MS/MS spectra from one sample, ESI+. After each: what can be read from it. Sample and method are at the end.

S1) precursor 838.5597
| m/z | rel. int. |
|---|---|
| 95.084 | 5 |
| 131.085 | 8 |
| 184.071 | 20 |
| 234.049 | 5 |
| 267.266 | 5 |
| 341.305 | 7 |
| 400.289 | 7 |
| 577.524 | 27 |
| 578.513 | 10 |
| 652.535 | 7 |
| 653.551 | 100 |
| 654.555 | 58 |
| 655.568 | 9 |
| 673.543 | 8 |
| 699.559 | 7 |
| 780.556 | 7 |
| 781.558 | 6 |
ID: [M+H]+ of PS 40:5, C46H80NO10P (rule-based lipid annotation). Sum composition; the individual chains are not resolved. tR 608 s.
Peak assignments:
  131.085 C10H11+
  341.305 C21H41O3+
  577.524 C40H67NO+•
  578.513 C36H68NO4+
  655.568 C43H75O4+
  673.543 C42H73O6+
  699.559 C44H75O6+
  780.556 C44H79NO8P+ loss of C2H2O2

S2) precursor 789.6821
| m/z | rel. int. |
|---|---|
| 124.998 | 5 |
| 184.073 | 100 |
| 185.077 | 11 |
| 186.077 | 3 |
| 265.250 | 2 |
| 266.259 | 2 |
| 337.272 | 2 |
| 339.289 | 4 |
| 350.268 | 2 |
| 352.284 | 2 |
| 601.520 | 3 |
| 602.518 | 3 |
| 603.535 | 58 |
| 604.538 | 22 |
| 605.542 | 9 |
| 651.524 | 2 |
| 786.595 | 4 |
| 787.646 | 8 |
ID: Level 3: SM 40:0;O2 | C45H93N2O6P | [M+H]+. tR 611 s.
Peak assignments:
  124.998 C4HN2O3+
  339.289 C21H39O3+

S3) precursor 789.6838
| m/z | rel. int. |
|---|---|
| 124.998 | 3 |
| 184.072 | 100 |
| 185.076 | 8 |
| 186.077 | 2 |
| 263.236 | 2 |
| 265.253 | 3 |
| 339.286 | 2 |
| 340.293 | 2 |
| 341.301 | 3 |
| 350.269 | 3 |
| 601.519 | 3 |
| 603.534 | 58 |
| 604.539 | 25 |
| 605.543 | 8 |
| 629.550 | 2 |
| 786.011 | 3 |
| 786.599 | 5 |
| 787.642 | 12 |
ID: Lipid: SM 40:0;O2 (C45H93N2O6P, [M+H]+). tR 621 s.

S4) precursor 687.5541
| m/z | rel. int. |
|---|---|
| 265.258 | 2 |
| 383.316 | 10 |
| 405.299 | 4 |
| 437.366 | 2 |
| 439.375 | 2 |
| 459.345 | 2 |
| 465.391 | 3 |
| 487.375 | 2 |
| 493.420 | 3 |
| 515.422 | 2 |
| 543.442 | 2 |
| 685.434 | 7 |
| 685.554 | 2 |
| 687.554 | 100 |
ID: Best ion formula, uncertain: C41H76NaO6+. tR 651 s.
Peak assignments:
  383.316 C23H43O4+
  439.375 C25H52NaO4+
  459.345 C27H48NaO4+
  465.391 C27H54NaO4+
  487.375 C29H52NaO4+
  687.554 C41H76NaO6+ (precursor)

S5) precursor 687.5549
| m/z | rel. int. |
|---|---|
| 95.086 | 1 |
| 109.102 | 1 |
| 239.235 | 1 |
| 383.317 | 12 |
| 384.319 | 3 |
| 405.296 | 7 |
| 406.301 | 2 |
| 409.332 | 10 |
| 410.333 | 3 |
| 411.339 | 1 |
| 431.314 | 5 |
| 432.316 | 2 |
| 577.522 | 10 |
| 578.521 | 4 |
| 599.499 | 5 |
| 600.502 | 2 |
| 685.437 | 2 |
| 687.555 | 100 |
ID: C41H76NaO6+; most likely C41H76O6 as [M+Na]+. No structure assigned. Class: Glycerolipids. (p = 0.98). tR 685 s.
Peak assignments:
  95.086 C7H11+
  109.102 C8H13+
  383.317 C23H43O4+
  405.296 C23H42NaO4+
  409.332 C25H45O4+
  431.314 C25H44NaO4+
  577.522 C37H69O4+
  599.499 C37H68NaO4+ loss of C4H8O2
  687.555 C41H76NaO6+ (precursor)

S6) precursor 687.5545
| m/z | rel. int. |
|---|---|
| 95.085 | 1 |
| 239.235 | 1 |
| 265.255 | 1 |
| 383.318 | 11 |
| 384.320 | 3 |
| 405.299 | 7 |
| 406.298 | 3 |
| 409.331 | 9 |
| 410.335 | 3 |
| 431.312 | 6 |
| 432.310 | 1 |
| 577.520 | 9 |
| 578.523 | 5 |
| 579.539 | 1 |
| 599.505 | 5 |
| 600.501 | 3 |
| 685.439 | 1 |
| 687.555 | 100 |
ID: C41H76NaO6+; most likely C41H76O6 as [M+Na]+. No structure assigned. Class: Glycerolipids. (p = 0.98). tR 686 s.
Peak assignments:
  383.318 C23H43O4+
  409.331 C25H45O4+
  431.312 C25H44NaO4+
  577.520 C37H69O4+
  599.505 C39H67O4+ loss of C2H9NaO2
  687.555 C41H76NaO6+ (precursor)

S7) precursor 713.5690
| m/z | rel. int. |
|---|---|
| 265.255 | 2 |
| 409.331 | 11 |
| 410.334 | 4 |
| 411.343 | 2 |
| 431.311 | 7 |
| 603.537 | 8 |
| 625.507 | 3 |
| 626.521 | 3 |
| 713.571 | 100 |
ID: C43H78NaO6+; most likely C43H78O6 as [M+Na]+. No structure assigned. Class: Glycerolipids. (p = 0.96). tR 687 s.
Peak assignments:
  409.331 C25H45O4+
  411.343 C23H48NaO4+
  431.311 C25H44NaO4+
  603.537 C39H71O4+
  713.571 C43H78NaO6+ (precursor)

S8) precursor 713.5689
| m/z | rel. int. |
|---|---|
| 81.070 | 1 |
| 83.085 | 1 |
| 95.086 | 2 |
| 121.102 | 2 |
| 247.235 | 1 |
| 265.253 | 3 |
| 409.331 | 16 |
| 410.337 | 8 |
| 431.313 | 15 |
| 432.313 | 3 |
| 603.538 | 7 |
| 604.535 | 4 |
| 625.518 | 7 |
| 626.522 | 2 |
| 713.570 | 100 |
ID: The ion is C43H78NaO6+. Class: Glycerolipids. (p = 0.99). tR 690 s.
Peak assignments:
  81.070 C6H9+
  83.085 C6H11+
  95.086 C7H11+
  121.102 C9H13+
  265.253 C18H33O+
  409.331 C25H45O4+
  431.313 C25H44NaO4+
  713.570 C43H78NaO6+ (precursor)

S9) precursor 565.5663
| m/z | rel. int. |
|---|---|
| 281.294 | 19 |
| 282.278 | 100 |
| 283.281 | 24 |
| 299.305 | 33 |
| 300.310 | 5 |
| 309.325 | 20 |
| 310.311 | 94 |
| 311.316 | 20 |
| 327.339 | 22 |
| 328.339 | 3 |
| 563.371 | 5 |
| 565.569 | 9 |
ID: C36H73N2O2+; most likely C36H72N2O2 as [M+H]+. No structure assigned. Class: Fatty Acyls. (p = 0.99). tR 787 s.
Peak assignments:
  282.278 C18H36NO+
  299.305 C18H39N2O+
  309.325 C20H41N2+
  310.311 C20H40NO+
  565.569 C36H73N2O2+ (precursor)
Ranked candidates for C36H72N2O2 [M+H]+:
  0.59 N-[2-(hexadecanoylamino)ethyl]octadecanamide, CCCCCCCCCCCCCCCCCC(=O)NCCNC(=O)CCCCCCCCCCCCCCC
  0.41 something else

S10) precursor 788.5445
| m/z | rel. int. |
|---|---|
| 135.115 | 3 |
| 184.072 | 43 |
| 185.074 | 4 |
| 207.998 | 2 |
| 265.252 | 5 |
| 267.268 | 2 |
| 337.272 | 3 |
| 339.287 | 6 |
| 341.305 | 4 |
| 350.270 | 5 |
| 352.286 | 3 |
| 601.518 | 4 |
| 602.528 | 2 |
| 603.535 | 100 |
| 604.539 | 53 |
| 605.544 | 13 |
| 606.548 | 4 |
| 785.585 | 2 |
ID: Level 3: PS 36:2 | C42H78NO10P | [M+H]+. tR 791 s.
Peak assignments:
  265.252 C18H33O+
  341.305 C21H41O3+
  350.270 C21H36NO3+
  601.518 C39H69O4+
  603.535 C39H71O4+

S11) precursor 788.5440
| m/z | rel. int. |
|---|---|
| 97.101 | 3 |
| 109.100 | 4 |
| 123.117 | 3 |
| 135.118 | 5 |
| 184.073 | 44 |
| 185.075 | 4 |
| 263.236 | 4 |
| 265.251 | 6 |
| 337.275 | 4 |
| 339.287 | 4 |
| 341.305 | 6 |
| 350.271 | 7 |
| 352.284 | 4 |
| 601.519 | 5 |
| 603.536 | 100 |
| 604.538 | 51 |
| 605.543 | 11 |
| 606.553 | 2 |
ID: phosphatidylserine; PS 36:2; C42H78NO10P; [M+H]+. tR 793 s.
Peak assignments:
  135.118 C10H15+
  337.275 C21H37O3+
  341.305 C21H41O3+
  350.271 C21H36NO3+
  352.284 C21H38NO3+
  601.519 C39H69O4+
  603.536 C39H71O4+

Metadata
Mass spectrometer: maXis
Study design: Metabolite profiling of commercial and homemade yogurts, milk with yogurt culture, and organic milk from a food metabolomics class project. Samples differ by product type and brand, with a few runs of solvent blanks and standards.
Method: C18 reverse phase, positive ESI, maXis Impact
Run type: blank
Data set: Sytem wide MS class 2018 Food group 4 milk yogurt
